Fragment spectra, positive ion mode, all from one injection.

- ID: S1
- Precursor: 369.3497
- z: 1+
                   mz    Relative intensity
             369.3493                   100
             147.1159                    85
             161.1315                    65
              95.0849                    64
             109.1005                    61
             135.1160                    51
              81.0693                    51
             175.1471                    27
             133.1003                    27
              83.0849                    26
Ion formula C27H45+; adduct and structure open. Retention 2.0 min.
Peak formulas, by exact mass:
81.0693 C6H9+
83.0849 C6H11+
95.0849 C7H11+
109.1005 C8H13+
133.1003 C10H13+
135.1160 C10H15+
147.1159 C11H15+
161.1315 C12H17+
175.1471 C13H19+
369.3493 precursor

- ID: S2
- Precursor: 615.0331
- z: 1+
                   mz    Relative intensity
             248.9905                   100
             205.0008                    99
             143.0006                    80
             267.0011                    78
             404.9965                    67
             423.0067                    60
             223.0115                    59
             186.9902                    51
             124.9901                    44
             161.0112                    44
Not annotated. Retention 2.0 min.

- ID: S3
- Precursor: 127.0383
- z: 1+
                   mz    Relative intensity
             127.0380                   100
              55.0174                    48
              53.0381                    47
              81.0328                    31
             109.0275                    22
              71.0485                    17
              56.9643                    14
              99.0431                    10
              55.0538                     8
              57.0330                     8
Ion formula C6H7O3+; adduct and structure open. Retention 2.0 min.
Peak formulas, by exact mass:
53.0381 C4H5+
55.0174 C3H3O+
55.0538 C4H7+
57.0330 C3H5O+
71.0485 C4H7O+
81.0328 C5H5O+
99.0431 C5H7O2+
109.0275 C6H5O2+
127.0380 precursor

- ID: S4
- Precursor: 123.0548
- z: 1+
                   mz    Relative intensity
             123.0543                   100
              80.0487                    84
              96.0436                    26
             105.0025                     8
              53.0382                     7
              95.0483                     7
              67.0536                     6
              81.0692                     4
Level 3: C6H6N2O | [M+H]+ | Nicotinamide or isomer | NC(=O)c1cccnc1 Alternative with the same formula: Isonicotinamide (NC(=O)c1ccncc1). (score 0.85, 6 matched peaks). Retention 2.0 min.
Peak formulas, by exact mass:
53.0382 C4H5+
80.0487 C5H6N+
96.0436 C5H6NO+
123.0543 precursor

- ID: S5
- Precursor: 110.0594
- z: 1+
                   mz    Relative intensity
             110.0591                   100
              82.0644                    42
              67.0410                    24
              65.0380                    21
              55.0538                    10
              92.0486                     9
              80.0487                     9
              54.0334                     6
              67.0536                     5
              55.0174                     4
Ion formula C6H8NO+; adduct and structure open. May be an in-source fragment. Retention 2.0 min.
Peak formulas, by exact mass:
54.0334 C3H4N+
55.0174 C3H3O+
55.0538 C4H7+
65.0380 C5H5+
67.0536 C5H7+
80.0487 C5H6N+
82.0644 C5H8N+
92.0486 C6H6N+
110.0591 precursor

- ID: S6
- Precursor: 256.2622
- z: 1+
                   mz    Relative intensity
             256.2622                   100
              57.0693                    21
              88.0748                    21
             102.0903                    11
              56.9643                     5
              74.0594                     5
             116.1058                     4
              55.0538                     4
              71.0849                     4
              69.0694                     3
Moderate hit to Palmitamide, CCCCCCCCCCCCCCCC(N)=O; C16H33NO as [M+H]+. The formula is firmer than the structure. Lipid shorthand: FA 16:0 amide. Branching and double-bond position are not determined by this spectrum. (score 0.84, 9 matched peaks). Retention 2.1 min.
Peak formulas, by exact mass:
55.0538 C4H7+
57.0693 C4H9+
69.0694 C5H9+
71.0849 C5H11+
74.0594 C3H8NO+
88.0748 C4H10NO+
102.0903 C5H12NO+
116.1058 C6H14NO+
256.2622 precursor

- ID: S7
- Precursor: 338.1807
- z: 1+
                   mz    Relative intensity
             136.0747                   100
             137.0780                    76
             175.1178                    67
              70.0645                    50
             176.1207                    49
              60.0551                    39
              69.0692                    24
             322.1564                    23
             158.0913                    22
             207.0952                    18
Ion C15H24N5O4+, likely [M+H]+ of C15H23N5O4; structure open. Likely class: Carboxylic acids and derivatives. Retention 2.1 min.
Possible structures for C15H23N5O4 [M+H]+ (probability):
46% Kyotorphin, N=C(N)NCCCC(NC(=O)C(N)Cc1ccc(O)cc1)C(=O)O
6% Arginyltyrosine, N=C(N)NCCCC(N)C(=O)NC(Cc1ccc(O)cc1)C(=O)O
48% none of these
Peak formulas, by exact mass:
69.0692 C5H9+
70.0645 C4H8N+
136.0747 C8H10NO+
158.0913 C6H12N3O2+
175.1178 C6H15N4O2+

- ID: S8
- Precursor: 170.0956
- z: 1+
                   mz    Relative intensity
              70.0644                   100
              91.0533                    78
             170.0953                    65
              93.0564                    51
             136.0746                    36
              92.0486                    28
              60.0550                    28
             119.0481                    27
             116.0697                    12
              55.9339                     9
Ion formula C12H12N+; adduct and structure open. Retention 2.1 min.
Peak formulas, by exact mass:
70.0644 C4H8N+
91.0533 C7H7+
92.0486 C6H6N+
93.0564 C6H7N+•
170.0953 precursor

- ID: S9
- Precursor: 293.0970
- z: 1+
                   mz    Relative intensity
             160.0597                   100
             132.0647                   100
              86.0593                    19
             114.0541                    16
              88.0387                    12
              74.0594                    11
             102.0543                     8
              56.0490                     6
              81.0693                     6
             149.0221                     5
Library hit: EDTA; C10H16N2O8; [M+H]+; O=C(O)CN(CCN(CC(=O)O)CC(=O)O)CC(=O)O. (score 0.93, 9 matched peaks). Retention 2.1 min.
Peak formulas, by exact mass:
56.0490 C3H6N+
74.0594 C3H8NO+
86.0593 C4H8NO+
88.0387 C3H6NO2+
102.0543 C4H8NO2+
114.0541 C5H8NO2+
132.0647 C5H10NO3+
160.0597 C6H10NO4+

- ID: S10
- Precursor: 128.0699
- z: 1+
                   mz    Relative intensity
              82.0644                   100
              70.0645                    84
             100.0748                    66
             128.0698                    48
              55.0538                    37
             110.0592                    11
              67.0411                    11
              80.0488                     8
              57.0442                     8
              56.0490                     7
Ion formula C6H10NO2+; adduct and structure open. Retention 2.1 min.
Peak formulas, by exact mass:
55.0538 C4H7+
56.0490 C3H6N+
70.0645 C4H8N+
80.0488 C5H6N+
82.0644 C5H8N+
100.0748 C5H10NO+
110.0592 C6H8NO+
128.0698 precursor

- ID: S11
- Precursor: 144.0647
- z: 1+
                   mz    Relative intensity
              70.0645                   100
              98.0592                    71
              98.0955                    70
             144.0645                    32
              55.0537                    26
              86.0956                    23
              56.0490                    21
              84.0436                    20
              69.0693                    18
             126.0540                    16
Ion formula C6H10NO3+; adduct and structure open. Retention 2.1 min.
Peak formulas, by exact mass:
55.0537 C4H7+
56.0490 C3H6N+
69.0693 C5H9+
70.0645 C4H8N+
84.0436 C4H6NO+
98.0592 C5H8NO+
126.0540 C6H8NO2+
144.0645 precursor

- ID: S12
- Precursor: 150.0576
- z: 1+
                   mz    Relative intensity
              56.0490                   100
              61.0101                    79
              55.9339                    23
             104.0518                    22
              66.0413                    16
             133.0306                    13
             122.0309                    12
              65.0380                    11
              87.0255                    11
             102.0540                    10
[M+H]+ of C5H11NO2S. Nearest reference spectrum Methionine, CSCCC(N)C(=O)O; the fit is partial, so an isomer is as likely. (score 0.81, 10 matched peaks). Retention 2.1 min.
Peak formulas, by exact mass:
56.0490 C3H6N+
61.0101 C2H5S+
87.0255 C4H7S+
102.0540 C4H8NO2+
104.0518 C4H10NS+
133.0306 C5H9O2S+

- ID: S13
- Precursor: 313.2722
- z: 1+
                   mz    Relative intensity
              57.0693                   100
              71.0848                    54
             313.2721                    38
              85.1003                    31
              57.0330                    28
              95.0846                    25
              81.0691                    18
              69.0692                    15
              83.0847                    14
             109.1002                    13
[M+H-H2O]+ of MG 16:0, C19H38O4. Retention 2.1 min.
Peak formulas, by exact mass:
57.0330 C3H5O+
57.0693 C4H9+
69.0692 C5H9+
71.0848 C5H11+
81.0691 C6H9+
83.0847 C6H11+
85.1003 C6H13+
95.0846 C7H11+
109.1002 C8H13+
313.2721 precursor

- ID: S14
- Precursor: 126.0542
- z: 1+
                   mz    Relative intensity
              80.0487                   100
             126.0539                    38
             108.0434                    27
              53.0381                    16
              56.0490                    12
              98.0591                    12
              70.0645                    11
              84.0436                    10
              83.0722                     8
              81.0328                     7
Ion formula C6H8NO2+; adduct and structure open. Retention 2.1 min.
Peak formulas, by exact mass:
53.0381 C4H5+
56.0490 C3H6N+
70.0645 C4H8N+
80.0487 C5H6N+
81.0328 C5H5O+
84.0436 C4H6NO+
98.0591 C5H8NO+
108.0434 C6H6NO+
126.0539 precursor

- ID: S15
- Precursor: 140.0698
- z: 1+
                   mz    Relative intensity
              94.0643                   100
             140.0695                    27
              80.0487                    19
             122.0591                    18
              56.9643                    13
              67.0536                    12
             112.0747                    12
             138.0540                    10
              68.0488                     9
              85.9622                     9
Ion formula C7H10NO2+; adduct and structure open. Retention 2.2 min.
Possible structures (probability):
7% deferiprone, Cc1c(O)c(=O)ccn1C as [M+H]+
6% 5-(hydroxymethyl)-1-methylpyrrole-2-carbaldehyde, Cn1c(C=O)ccc1CO as [M+H]+
3% 1,4-dimethylpyridin-1-ium-2,3-diol, Cc1cc[n+](C)c(O)c1O as [M+H]+
84% none of these
Peak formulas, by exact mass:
67.0536 C5H7+
68.0488 C4H6N+
80.0487 C5H6N+
94.0643 C6H8N+
112.0747 C6H10NO+
122.0591 C7H8NO+
140.0695 precursor

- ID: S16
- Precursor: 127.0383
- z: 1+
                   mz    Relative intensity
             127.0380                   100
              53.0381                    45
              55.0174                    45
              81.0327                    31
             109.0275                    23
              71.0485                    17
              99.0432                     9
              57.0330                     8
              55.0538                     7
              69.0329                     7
Ion formula C6H7O3+; adduct and structure open. Retention 2.2 min.
Peak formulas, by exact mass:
53.0381 C4H5+
55.0174 C3H3O+
55.0538 C4H7+
57.0330 C3H5O+
69.0329 C4H5O+
71.0485 C4H7O+
81.0327 C5H5O+
99.0432 C5H7O2+
109.0275 C6H5O2+
127.0380 precursor

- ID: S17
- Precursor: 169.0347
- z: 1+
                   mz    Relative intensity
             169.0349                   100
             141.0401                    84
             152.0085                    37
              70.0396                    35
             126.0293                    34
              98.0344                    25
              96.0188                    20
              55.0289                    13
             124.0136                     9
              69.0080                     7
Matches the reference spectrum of Uric acid. Formula C5H4N4O3, ion [M+H]+, structure [nH]1c(=O)[nH]c2c(=O)[nH]c(=O)[nH]c12. Retention 2.2 min.
Peak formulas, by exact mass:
55.0289 C2H3N2+
69.0080 C2HN2O+
96.0188 C3H2N3O+
98.0344 C3H4N3O+
124.0136 C4H2N3O2+
126.0293 C4H4N3O2+
141.0401 C4H5N4O2+
169.0349 precursor

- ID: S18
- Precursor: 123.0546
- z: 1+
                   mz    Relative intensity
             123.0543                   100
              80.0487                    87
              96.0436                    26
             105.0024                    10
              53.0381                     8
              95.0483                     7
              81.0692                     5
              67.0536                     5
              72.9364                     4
Tentative: Nicotinamide (C6H6N2O, [M+H]+), NC(=O)c1cccnc1, or a close isomer. Alternative with the same formula: Isonicotinamide (NC(=O)c1ccncc1). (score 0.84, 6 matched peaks). Retention 2.2 min.
Peak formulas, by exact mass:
53.0381 C4H5+
80.0487 C5H6N+
96.0436 C5H6NO+
123.0543 precursor

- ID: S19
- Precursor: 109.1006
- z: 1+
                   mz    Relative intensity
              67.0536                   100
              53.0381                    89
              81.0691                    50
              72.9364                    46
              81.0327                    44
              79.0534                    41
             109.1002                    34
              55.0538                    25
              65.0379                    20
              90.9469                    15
Ion formula C8H13+; adduct and structure open. Retention 2.2 min.
Peak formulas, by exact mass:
53.0381 C4H5+
55.0538 C4H7+
65.0379 C5H5+
67.0536 C5H7+
79.0534 C6H7+
81.0691 C6H9+
109.1002 precursor

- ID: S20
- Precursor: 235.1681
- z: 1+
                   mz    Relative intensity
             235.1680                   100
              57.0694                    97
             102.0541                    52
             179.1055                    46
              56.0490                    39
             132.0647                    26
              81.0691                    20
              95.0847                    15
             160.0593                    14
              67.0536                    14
Ion formula C15H23O2+; adduct and structure open. Retention 2.2 min.
Peak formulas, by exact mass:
57.0694 C4H9+
67.0536 C5H7+
81.0691 C6H9+
95.0847 C7H11+
179.1055 C11H15O2+
235.1680 precursor

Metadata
Organism or sample type: Homo sapiens
Instrument: Orbitrap Fusion Lumos
Preparation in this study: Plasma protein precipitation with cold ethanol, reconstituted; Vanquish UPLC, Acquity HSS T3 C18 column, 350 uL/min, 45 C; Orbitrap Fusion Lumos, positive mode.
Extract: cold ethanol protein precipitation
Group: suite 3 material A
Method: C18 HSS T3, positive mode
Material: plasma (NIST RM 8231 suite)
Data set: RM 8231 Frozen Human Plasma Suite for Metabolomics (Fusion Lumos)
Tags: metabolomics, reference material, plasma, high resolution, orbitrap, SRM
